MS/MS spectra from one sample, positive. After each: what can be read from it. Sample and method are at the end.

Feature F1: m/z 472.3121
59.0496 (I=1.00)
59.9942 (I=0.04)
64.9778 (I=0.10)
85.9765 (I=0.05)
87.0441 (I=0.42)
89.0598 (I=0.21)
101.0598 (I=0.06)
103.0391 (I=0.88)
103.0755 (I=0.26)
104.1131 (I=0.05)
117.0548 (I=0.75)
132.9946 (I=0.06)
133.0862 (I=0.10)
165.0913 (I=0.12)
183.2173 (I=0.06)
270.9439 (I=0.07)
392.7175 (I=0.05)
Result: Ion C21H46NO10+, likely [M+NH4]+ of C21H42O10; structure open. Likely class: Carboxylic acids and derivatives. Observed at 3.3 min.
Ranked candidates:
CCCCOCCOCCOCCOCCOCCOCCOCCOCC(=O)OC as [M+NH4]+: 0.24
COCCOCCOCCOCCOCCOCCOCCOCC(=O)OC(C)(C)C as [M+NH4]+: 0.13
COCCOCCOCCOCCOCCOCCOCCOCCOCCOCCN as [M+H]+: 0.06
not listed: 0.57
Peak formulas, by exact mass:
165.0913 C10H13O2+
133.0862 C6H13O3+
117.0548 C5H9O3+
103.0755 C5H11O2+
103.0391 C4H7O3+
101.0598 C5H9O2+
89.0598 C4H9O2+
87.0441 C4H7O2+
59.0496 C3H7O+

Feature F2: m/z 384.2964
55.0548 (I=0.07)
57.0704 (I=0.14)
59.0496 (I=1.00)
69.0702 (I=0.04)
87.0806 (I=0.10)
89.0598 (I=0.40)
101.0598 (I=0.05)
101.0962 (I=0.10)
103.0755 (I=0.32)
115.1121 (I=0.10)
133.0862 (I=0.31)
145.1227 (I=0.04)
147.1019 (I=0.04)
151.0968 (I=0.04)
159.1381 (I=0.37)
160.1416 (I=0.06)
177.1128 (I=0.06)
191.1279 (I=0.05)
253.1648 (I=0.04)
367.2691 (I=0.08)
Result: Ion C18H42NO7+, likely [M+NH4]+ of C18H38O7; structure open. Likely class: Organooxygen compounds. Observed at 3.8 min.
Ranked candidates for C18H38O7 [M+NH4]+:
CCCCOCCCOCCOCCOCCOCCOCCOC (in silico): 0.07
CCCCCOCCOCCOCCOCCOCCOCCOC: 0.06
not listed: 0.87
Peak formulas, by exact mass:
367.2691 C18H39O7+ (loss of NH3)
191.1279 C9H19O4+
177.1128 C8H17O4+
159.1381 C9H19O2+
151.0968 C6H15O4+
147.1019 C7H15O3+
145.1227 C8H17O2+
133.0862 C6H13O3+
115.1121 C7H15O+
103.0755 C5H11O2+
101.0962 C6H13O+
101.0598 C5H9O2+
89.0598 C4H9O2+
87.0806 C5H11O+
69.0702 C5H9+
59.0496 C3H7O+
57.0704 C4H9+
55.0548 C4H7+

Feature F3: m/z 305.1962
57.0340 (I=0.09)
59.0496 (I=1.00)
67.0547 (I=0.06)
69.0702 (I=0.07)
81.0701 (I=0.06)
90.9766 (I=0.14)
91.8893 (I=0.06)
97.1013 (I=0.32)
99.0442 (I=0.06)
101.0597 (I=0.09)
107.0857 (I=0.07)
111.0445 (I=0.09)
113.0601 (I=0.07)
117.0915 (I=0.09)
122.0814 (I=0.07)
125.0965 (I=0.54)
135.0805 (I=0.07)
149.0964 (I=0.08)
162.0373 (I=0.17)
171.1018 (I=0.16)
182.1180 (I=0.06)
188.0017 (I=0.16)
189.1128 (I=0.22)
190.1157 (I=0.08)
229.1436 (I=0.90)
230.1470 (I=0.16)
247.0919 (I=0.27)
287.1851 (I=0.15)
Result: Ion C15H29O6+, likely [M+H]+ of C15H28O6; structure open. Observed at 3.7 min.
Ranked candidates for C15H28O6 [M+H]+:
9-[2-(2-hydroxypropoxy)propoxy]-9-oxononanoic acid, CC(O)COC(C)COC(=O)CCCCCCCC(=O)O: 0.05
bis(3-hydroxypropyl) nonanedioate, O=C(CCCCCCCC(=O)OCCCO)OCCCO: 0.04
bis(2-hydroxypropyl) nonanedioate, CC(O)COC(=O)CCCCCCCC(=O)OCC(C)O: 0.03
not listed: 0.88
Peak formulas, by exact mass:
287.1851 C15H27O5+ (loss of H2O)
229.1436 C12H21O4+ (loss of C3H8O2)
189.1128 C9H17O4+
171.1018 C9H15O3+
149.0964 C10H13O+
135.0805 C9H11O+
125.0965 C8H13O+
117.0915 C6H13O2+
113.0601 C6H9O2+
111.0445 C6H7O2+
107.0857 C8H11+
101.0597 C5H9O2+
99.0442 C5H7O2+
97.1013 C7H13+
81.0701 C6H9+
69.0702 C5H9+
67.0547 C5H7+
59.0496 C3H7O+
57.0340 C3H5O+

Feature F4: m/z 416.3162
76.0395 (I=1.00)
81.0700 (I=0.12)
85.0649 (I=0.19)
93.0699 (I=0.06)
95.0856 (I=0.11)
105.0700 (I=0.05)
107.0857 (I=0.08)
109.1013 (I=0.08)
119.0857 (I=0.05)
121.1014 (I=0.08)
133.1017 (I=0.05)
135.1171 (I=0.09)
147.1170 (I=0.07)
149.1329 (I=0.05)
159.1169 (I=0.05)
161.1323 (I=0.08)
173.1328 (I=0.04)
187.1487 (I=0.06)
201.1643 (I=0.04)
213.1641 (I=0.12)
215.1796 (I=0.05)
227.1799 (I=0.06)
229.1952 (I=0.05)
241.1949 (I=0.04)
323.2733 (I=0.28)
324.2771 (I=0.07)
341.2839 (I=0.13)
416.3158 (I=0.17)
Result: The ion is C26H42NO3+. Likely class: Steroids and steroid derivatives. Observed at 4.3 min.
Peak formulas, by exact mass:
416.3158 precursor
341.2839 C24H37O+ (loss of C2H5NO2)
323.2733 C24H35+ (loss of C2H7NO3)
241.1949 C18H25+
229.1952 C17H25+
227.1799 C17H23+
215.1796 C16H23+
213.1641 C16H21+
201.1643 C15H21+
187.1487 C14H19+
173.1328 C13H17+
161.1323 C12H17+
159.1169 C12H15+
149.1329 C11H17+
147.1170 C11H15+
135.1171 C10H15+
133.1017 C10H13+
121.1014 C9H13+
119.0857 C9H11+
109.1013 C8H13+
107.0857 C8H11+
105.0700 C8H9+
95.0856 C7H11+
93.0699 C7H9+
85.0649 C5H9O+
81.0700 C6H9+
76.0395 C2H6NO2+

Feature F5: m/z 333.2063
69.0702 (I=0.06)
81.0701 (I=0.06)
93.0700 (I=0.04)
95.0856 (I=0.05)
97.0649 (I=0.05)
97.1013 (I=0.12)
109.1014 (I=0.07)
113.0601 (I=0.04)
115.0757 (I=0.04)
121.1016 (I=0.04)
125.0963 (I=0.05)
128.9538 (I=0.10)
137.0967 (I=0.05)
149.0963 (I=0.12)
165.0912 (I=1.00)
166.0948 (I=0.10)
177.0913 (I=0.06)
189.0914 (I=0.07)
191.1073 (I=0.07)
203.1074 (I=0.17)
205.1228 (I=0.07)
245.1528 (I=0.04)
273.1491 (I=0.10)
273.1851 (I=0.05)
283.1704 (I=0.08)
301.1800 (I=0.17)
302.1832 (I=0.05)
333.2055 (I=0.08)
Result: Ion C20H29O4+, likely [M+H]+ of C20H28O4; structure open. Observed at 5.0 min.
Peak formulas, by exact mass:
333.2055 precursor
301.1800 C19H25O3+ (loss of CH4O)
283.1704 C19H23O2+ (loss of CH6O2)
273.1851 C18H25O2+ (loss of C2H4O2)
273.1491 C17H21O3+ (loss of C3H8O)
205.1228 C13H17O2+
203.1074 C13H15O2+
191.1073 C12H15O2+
189.0914 C12H13O2+
177.0913 C11H13O2+
165.0912 C10H13O2+
149.0963 C10H13O+
137.0967 C9H13O+
125.0963 C8H13O+
121.1016 C9H13+
115.0757 C6H11O2+
109.1014 C8H13+
97.1013 C7H13+
97.0649 C6H9O+
95.0856 C7H11+
93.0700 C7H9+
81.0701 C6H9+
69.0702 C5H9+

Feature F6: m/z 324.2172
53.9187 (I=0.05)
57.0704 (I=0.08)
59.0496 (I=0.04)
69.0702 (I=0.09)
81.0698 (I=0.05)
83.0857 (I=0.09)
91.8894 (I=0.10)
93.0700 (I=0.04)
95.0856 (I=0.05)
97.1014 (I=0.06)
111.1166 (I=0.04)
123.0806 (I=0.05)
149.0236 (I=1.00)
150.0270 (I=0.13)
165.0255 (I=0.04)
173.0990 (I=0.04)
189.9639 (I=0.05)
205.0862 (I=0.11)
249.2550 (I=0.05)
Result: Ion C18H30NO4+, likely [M+NH4]+ of C18H26O4; structure open. Likely class: Benzene and substituted derivatives. Observed at 5.7 min.
Peak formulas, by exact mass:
149.0236 C8H5O3+
123.0806 C8H11O+
111.1166 C8H15+
97.1014 C7H13+
95.0856 C7H11+
83.0857 C6H11+
81.0698 C6H9+
69.0702 C5H9+
59.0496 C3H7O+
57.0704 C4H9+

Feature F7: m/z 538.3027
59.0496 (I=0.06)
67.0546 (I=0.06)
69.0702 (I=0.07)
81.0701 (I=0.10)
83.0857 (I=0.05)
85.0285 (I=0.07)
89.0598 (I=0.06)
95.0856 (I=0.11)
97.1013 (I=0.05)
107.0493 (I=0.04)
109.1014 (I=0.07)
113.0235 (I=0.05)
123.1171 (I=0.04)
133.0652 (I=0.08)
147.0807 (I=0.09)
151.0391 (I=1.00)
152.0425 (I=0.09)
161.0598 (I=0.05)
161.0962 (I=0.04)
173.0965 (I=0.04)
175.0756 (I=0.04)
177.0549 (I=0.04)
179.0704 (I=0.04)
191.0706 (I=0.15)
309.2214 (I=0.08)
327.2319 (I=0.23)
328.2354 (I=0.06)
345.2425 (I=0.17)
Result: Ion C28H44NO9+, likely [M+NH4]+ of C28H40O9; structure open. Observed at 5.4 min.
Peak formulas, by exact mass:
345.2425 C22H33O3+
327.2319 C22H31O2+
309.2214 C22H29O+
191.0706 C11H11O3+
179.0704 C10H11O3+
177.0549 C10H9O3+
161.0962 C11H13O+
161.0598 C10H9O2+
151.0391 C8H7O3+
147.0807 C10H11O+
133.0652 C9H9O+
123.1171 C9H15+
113.0235 C5H5O3+
109.1014 C8H13+
97.1013 C7H13+
95.0856 C7H11+
89.0598 C4H9O2+
85.0285 C4H5O2+
83.0857 C6H11+
81.0701 C6H9+
69.0702 C5H9+
67.0546 C5H7+
59.0496 C3H7O+

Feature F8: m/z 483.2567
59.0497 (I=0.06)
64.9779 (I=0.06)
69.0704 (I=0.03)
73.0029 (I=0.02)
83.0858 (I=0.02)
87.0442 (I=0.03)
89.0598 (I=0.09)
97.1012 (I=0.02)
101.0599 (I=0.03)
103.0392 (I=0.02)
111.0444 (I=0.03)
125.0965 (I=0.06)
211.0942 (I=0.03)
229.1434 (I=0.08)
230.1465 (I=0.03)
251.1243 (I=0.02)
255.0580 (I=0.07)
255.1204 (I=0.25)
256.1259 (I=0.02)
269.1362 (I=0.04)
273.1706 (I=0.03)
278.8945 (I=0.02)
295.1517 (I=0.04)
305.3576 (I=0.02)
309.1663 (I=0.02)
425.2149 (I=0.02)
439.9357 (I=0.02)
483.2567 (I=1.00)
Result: Ion C23H40NaO9+, likely [M+Na]+ of C23H40O9; structure open. Observed at 4.6 min.
Peak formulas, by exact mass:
483.2567 precursor
425.2149 C20H34NaO8+ (loss of C3H6O)
295.1517 C14H24NaO5+
273.1706 C14H25O5+
269.1362 C12H22NaO5+
255.1204 C11H20NaO5+
229.1434 C12H21O4+
211.0942 C9H16NaO4+
125.0965 C8H13O+
111.0444 C6H7O2+
103.0392 C4H7O3+
101.0599 C5H9O2+
97.1012 C7H13+
89.0598 C4H9O2+
87.0442 C4H7O2+
83.0858 C6H11+
69.0704 C5H9+
59.0497 C3H7O+

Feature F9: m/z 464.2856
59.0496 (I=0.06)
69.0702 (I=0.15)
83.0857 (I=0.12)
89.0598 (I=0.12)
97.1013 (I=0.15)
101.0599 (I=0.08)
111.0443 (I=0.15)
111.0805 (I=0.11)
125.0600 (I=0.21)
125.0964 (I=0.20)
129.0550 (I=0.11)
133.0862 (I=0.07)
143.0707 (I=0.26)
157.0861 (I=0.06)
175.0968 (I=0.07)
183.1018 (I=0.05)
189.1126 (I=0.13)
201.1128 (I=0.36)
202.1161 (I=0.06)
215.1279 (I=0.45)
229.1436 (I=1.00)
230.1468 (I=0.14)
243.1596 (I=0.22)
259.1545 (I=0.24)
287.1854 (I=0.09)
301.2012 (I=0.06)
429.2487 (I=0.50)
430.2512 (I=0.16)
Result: Ion C22H42NO9+, likely [M+NH4]+ of C22H38O9; structure open. Observed at 4.3 min.
Peak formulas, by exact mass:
429.2487 C22H37O8+ (loss of H2O + NH3)
301.2012 C16H29O5+
287.1854 C15H27O5+
259.1545 C13H23O5+
243.1596 C13H23O4+
229.1436 C12H21O4+
215.1279 C11H19O4+
201.1128 C10H17O4+
189.1126 C9H17O4+
183.1018 C10H15O3+
175.0968 C8H15O4+
157.0861 C8H13O3+
143.0707 C7H11O3+
133.0862 C6H13O3+
129.0550 C6H9O3+
125.0964 C8H13O+
125.0600 C7H9O2+
111.0805 C7H11O+
111.0443 C6H7O2+
101.0599 C5H9O2+
97.1013 C7H13+
89.0598 C4H9O2+
83.0857 C6H11+
69.0702 C5H9+
59.0496 C3H7O+

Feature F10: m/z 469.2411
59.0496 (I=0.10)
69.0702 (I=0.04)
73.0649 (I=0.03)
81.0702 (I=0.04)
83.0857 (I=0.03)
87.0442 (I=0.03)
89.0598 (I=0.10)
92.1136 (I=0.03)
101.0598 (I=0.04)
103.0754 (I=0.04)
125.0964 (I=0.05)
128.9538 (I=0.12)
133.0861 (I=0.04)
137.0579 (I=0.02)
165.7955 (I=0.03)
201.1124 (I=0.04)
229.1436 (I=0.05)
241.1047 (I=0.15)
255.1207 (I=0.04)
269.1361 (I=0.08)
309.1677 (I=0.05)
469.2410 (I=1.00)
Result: Ion C22H38NaO9+, likely [M+Na]+ of C22H38O9; structure open. Observed at 4.4 min.
Peak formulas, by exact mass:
469.2410 precursor
309.1677 C15H26NaO5+
269.1361 C12H22NaO5+
255.1207 C11H20NaO5+
241.1047 C10H18NaO5+
229.1436 C12H21O4+
201.1124 C10H17O4+
137.0579 C6H10NaO2+
133.0861 C6H13O3+
125.0964 C8H13O+
103.0754 C5H11O2+
101.0598 C5H9O2+
89.0598 C4H9O2+
87.0442 C4H7O2+
83.0857 C6H11+
81.0702 C6H9+
73.0649 C4H9O+
69.0702 C5H9+
59.0496 C3H7O+

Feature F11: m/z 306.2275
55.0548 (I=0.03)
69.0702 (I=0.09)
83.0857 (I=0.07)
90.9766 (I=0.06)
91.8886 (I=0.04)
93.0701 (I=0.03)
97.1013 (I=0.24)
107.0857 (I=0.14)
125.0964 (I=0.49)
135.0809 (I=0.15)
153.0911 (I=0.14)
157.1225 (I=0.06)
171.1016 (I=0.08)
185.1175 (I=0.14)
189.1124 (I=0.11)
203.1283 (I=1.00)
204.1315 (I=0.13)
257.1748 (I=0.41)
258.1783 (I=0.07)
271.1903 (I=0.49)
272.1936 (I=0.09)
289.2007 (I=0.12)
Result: Ion C15H32NO5+, likely [M+NH4]+ of C15H28O5; structure open. Observed at 4.6 min.
Ranked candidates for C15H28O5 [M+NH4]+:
COC(=O)CCCCCCCC(=O)OCC(C)(C)CO (in silico): 0.12
neopentyl glycol sebacate, CC(C)(CO)COC(=O)CCCCCCCCC(=O)O: 0.09
not listed: 0.79
Peak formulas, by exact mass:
289.2007 C15H29O5+ (loss of NH3)
271.1903 C15H27O4+ (loss of H2O + NH3)
257.1748 C14H25O4+ (loss of CH7NO)
203.1283 C10H19O4+
189.1124 C9H17O4+
157.1225 C9H17O2+
153.0911 C9H13O2+
135.0809 C9H11O+
125.0964 C8H13O+
107.0857 C8H11+
97.1013 C7H13+
83.0857 C6H11+
69.0702 C5H9+

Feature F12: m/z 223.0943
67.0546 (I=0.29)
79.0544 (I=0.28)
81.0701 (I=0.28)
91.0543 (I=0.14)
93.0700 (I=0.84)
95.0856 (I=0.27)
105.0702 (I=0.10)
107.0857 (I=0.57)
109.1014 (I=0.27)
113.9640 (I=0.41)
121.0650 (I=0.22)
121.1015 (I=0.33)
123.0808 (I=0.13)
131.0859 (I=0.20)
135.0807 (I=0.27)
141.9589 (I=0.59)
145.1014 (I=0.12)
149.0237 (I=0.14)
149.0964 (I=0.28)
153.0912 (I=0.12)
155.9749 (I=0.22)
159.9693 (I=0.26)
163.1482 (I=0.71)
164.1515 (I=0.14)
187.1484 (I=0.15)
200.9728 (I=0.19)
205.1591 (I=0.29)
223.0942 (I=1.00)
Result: The ion is C10H16NaO4+. This ion alone may not settle the call. Observed at 3.6 min.
Peak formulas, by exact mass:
223.0942 precursor
153.0912 C9H13O2+ (loss of CH3NaO2)
149.0964 C10H13O+ (loss of H3NaO3)
135.0807 C9H11O+ (loss of CH5NaO3)
131.0859 C10H11+ (loss of H5NaO4)
123.0808 C8H11O+
121.1015 C9H13+
121.0650 C8H9O+
109.1014 C8H13+
107.0857 C8H11+
105.0702 C8H9+
95.0856 C7H11+
93.0700 C7H9+
91.0543 C7H7+
81.0701 C6H9+
79.0544 C6H7+
67.0546 C5H7+

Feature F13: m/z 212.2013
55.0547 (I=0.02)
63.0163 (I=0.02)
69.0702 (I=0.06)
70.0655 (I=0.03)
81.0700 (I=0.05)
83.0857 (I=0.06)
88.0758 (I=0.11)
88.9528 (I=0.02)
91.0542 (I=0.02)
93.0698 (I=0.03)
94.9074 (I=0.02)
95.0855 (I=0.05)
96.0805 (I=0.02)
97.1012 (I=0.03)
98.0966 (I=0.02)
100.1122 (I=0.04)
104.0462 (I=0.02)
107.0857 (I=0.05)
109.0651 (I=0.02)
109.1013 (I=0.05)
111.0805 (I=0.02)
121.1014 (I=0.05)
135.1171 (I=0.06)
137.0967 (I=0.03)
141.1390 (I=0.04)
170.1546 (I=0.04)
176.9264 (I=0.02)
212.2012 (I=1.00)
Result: The ion is C13H26NO+. Observed at 4.5 min.
Peak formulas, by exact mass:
212.2012 precursor
170.1546 C10H20NO+ (loss of C3H6)
135.1171 C10H15+ (loss of C3H11NO)
111.0805 C7H11O+
109.1013 C8H13+
109.0651 C7H9O+
107.0857 C8H11+
97.1012 C7H13+
95.0855 C7H11+
93.0698 C7H9+
91.0542 C7H7+
83.0857 C6H11+
81.0700 C6H9+
69.0702 C5H9+
55.0547 C4H7+

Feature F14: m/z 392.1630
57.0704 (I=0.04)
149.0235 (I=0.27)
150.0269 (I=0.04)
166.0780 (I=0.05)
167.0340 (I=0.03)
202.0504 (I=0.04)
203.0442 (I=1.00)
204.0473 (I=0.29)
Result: Not annotated. Observed at 3.9 min.

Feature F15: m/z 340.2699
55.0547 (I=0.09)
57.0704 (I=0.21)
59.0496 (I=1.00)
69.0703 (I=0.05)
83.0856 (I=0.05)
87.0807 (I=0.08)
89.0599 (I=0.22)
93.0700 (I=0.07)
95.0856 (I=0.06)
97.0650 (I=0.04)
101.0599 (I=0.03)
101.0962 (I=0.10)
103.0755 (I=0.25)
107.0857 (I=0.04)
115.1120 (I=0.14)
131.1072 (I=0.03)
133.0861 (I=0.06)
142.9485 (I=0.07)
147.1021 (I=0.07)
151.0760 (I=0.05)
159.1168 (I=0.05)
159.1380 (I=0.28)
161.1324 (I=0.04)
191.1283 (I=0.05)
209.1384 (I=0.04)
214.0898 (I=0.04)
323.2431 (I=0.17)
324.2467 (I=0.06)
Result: Ion C16H38NO6+, likely [M+NH4]+ of C16H34O6; structure open. Likely class: Organooxygen compounds. Observed at 3.8 min.
Ranked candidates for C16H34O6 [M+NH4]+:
CCCCOCCCOCCOCCOCCOCCOC (in silico): 0.17
CCCCCOCCOCCOCCOCCOCCOC: 0.10
not listed: 0.73
Peak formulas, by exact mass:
323.2431 C16H35O6+ (loss of NH3)
209.1384 C9H21O5+
159.1380 C9H19O2+
159.1168 C12H15+
151.0760 C9H11O2+
147.1021 C7H15O3+
133.0861 C6H13O3+
115.1120 C7H15O+
107.0857 C8H11+
103.0755 C5H11O2+
101.0962 C6H13O+
95.0856 C7H11+
93.0700 C7H9+
89.0599 C4H9O2+
87.0807 C5H11O+
83.0856 C6H11+
69.0703 C5H9+
59.0496 C3H7O+
57.0704 C4H9+
55.0547 C4H7+

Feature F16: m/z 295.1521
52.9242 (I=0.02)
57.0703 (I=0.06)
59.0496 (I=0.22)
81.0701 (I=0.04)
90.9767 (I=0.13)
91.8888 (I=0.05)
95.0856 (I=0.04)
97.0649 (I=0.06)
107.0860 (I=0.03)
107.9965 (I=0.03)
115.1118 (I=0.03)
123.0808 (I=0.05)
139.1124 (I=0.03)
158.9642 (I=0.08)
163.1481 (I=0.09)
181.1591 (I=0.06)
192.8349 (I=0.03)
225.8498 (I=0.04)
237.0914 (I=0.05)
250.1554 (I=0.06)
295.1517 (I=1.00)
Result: The ion is C14H24NaO5+. This ion alone may not settle the call. Observed at 3.7 min.
Peak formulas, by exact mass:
295.1517 precursor
181.1591 C12H21O+
163.1481 C12H19+
139.1124 C9H15O+
123.0808 C8H11O+
115.1118 C7H15O+
107.0860 C8H11+
97.0649 C6H9O+
95.0856 C7H11+
81.0701 C6H9+
59.0496 C3H7O+
57.0703 C4H9+

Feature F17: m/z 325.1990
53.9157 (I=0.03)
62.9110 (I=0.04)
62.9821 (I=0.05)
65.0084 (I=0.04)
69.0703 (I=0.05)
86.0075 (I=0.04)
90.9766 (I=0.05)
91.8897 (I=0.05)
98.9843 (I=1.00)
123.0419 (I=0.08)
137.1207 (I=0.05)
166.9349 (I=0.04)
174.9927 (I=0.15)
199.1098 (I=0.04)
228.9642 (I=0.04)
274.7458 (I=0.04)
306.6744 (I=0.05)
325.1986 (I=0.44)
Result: Ion C16H30NaO5+, likely [M+Na]+ of C16H30O5; structure open. This ion alone may not settle the call. Observed at 4.9 min.
Peak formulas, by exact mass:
325.1986 precursor
123.0419 C5H8NaO2+
69.0703 C5H9+

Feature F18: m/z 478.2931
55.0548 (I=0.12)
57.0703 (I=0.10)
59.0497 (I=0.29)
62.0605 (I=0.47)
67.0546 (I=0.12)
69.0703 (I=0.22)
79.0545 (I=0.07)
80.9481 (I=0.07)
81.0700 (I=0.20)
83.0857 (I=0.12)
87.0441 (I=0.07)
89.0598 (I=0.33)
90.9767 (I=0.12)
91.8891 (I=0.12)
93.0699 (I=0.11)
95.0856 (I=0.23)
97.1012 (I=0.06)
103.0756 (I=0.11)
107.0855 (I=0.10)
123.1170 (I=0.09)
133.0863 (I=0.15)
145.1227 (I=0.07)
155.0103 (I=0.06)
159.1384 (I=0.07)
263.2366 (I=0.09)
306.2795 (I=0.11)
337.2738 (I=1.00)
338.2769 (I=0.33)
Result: lysophosphatidylethanolamine; LPE 18:2; C23H44NO7P; [M+H]+. Observed at 5.0 min.
Peak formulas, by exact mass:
337.2738 C21H37O3+
306.2795 C20H36NO+
263.2366 C18H31O+
159.1384 C9H19O2+
155.0103 C3H8O5P+
145.1227 C8H17O2+
133.0863 C6H13O3+
123.1170 C9H15+
107.0855 C8H11+
103.0756 C5H11O2+
97.1012 C7H13+
95.0856 C7H11+
93.0699 C7H9+
89.0598 C4H9O2+
87.0441 C4H7O2+
83.0857 C6H11+
81.0700 C6H9+
79.0545 C6H7+
69.0703 C5H9+
67.0546 C5H7+
62.0605 C2H8NO+
59.0497 C3H7O+
57.0703 C4H9+
55.0548 C4H7+

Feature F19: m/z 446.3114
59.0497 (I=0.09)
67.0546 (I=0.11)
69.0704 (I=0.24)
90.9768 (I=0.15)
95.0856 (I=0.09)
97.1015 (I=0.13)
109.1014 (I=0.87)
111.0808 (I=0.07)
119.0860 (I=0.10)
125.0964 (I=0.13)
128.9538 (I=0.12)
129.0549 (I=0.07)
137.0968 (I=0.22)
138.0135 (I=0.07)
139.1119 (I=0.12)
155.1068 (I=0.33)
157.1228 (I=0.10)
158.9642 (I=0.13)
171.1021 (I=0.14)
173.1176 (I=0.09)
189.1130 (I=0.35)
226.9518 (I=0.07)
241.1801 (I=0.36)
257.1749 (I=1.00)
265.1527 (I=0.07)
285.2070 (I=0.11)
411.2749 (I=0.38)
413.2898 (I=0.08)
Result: Ion C23H44NO7+, likely [M+NH4]+ of C23H40O7; structure open. Likely class: Fatty Acyls. Observed at 5.2 min.
Ranked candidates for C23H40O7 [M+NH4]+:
CC(C)(COC(=O)CCCCCCCC=O)COC(=O)CCCCCCCC(=O)O (in silico): 0.10
CC(=O)CCCCCCC(=O)OCC(C)(C)COC(=O)CCCCCCCC(=O)O (in silico): 0.03
not listed: 0.87
Peak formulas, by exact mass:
411.2749 C23H39O6+ (loss of H2O + NH3)
285.2070 C16H29O4+
257.1749 C14H25O4+
241.1801 C14H25O3+
189.1130 C9H17O4+
173.1176 C9H17O3+
171.1021 C9H15O3+
157.1228 C9H17O2+
155.1068 C9H15O2+
139.1119 C9H15O+
137.0968 C9H13O+
129.0549 C6H9O3+
125.0964 C8H13O+
119.0860 C9H11+
111.0808 C7H11O+
109.1014 C8H13+
97.1015 C7H13+
95.0856 C7H11+
69.0704 C5H9+
67.0546 C5H7+
59.0497 C3H7O+

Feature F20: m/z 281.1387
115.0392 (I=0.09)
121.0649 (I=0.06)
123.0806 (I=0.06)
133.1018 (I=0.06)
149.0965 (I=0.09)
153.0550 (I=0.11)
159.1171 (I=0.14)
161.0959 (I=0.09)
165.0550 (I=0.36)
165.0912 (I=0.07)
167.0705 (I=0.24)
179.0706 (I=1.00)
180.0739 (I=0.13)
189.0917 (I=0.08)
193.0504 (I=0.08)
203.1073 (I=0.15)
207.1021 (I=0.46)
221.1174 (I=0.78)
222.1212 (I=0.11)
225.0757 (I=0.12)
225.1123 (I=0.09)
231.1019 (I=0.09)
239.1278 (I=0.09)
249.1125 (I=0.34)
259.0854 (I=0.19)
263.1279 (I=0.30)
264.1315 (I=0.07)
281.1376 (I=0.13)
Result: The ion is C15H21O5+. Observed at 3.7 min.
Peak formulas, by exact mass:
281.1376 precursor
263.1279 C15H19O4+ (loss of H2O)
249.1125 C14H17O4+ (loss of CH4O)
239.1278 C13H19O4+ (loss of C2H2O)
231.1019 C14H15O3+ (loss of CH6O2)
225.1123 C12H17O4+ (loss of C3H4O)
225.0757 C11H13O5+ (loss of C4H8)
221.1174 C13H17O3+ (loss of C2H4O2)
207.1021 C12H15O3+ (loss of C3H6O2)
203.1073 C13H15O2+ (loss of C2H6O3)
193.0504 C10H9O4+ (loss of C5H12O)
189.0917 C12H13O2+ (loss of C3H8O3)
179.0706 C10H11O3+
167.0705 C9H11O3+
165.0912 C10H13O2+
165.0550 C9H9O3+
161.0959 C11H13O+
159.1171 C12H15+
153.0550 C8H9O3+
149.0965 C10H13O+
133.1018 C10H13+
123.0806 C8H11O+
121.0649 C8H9O+
115.0392 C5H7O3+

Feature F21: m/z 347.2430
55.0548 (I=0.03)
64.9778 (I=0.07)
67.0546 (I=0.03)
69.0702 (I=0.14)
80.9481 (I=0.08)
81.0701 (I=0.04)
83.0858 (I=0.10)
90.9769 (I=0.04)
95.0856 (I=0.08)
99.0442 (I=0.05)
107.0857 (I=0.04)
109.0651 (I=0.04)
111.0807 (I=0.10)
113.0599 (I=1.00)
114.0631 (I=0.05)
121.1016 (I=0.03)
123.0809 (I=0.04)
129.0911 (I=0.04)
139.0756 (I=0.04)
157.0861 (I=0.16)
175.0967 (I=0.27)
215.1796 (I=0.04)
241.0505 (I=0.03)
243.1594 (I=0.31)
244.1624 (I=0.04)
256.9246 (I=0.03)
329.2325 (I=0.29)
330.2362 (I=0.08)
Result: Ion C18H35O6+, likely [M+H]+ of C18H34O6; structure open. Likely class: Fatty Acyls. Observed at 4.3 min.
Ranked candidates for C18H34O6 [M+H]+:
bis(5-hydroxypentyl) octanedioate, O=C(CCCCCCC(=O)OCCCCCO)OCCCCCO: 0.10
bis(3-hydroxy-2,2-dimethylpropyl) octanedioate, CC(C)(CO)COC(=O)CCCCCCC(=O)OCC(C)(C)CO: 0.09
not listed: 0.81
Peak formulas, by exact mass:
329.2325 C18H33O5+ (loss of H2O)
243.1594 C13H23O4+
215.1796 C16H23+
175.0967 C8H15O4+
157.0861 C8H13O3+
139.0756 C8H11O2+
113.0599 C6H9O2+
111.0807 C7H11O+
99.0442 C5H7O2+
95.0856 C7H11+
83.0858 C6H11+
81.0701 C6H9+
69.0702 C5H9+

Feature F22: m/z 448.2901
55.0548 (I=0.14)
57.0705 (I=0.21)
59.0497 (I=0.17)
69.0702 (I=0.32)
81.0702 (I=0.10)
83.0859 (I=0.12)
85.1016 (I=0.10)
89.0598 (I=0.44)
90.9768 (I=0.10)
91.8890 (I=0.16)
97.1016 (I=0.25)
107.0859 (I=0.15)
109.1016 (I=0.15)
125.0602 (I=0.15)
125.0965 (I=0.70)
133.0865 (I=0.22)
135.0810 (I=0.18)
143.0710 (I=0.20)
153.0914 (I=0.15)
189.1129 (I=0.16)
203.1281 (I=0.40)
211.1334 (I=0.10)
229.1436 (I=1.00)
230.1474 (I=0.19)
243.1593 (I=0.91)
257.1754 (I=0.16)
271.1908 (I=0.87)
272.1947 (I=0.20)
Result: Ion C22H42NO8+, likely [M+NH4]+ of C22H38O8; structure open. Observed at 5.1 min.
Peak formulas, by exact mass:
271.1908 C15H27O4+
257.1754 C14H25O4+
243.1593 C13H23O4+
229.1436 C12H21O4+
211.1334 C12H19O3+
203.1281 C10H19O4+
189.1129 C9H17O4+
153.0914 C9H13O2+
143.0710 C7H11O3+
135.0810 C9H11O+
133.0865 C6H13O3+
125.0965 C8H13O+
125.0602 C7H9O2+
109.1016 C8H13+
107.0859 C8H11+
97.1016 C7H13+
89.0598 C4H9O2+
85.1016 C6H13+
83.0859 C6H11+
81.0702 C6H9+
69.0702 C5H9+
59.0497 C3H7O+
57.0705 C4H9+
55.0548 C4H7+

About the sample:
Source: Homo sapiens
MS platform: Q Exactive
Study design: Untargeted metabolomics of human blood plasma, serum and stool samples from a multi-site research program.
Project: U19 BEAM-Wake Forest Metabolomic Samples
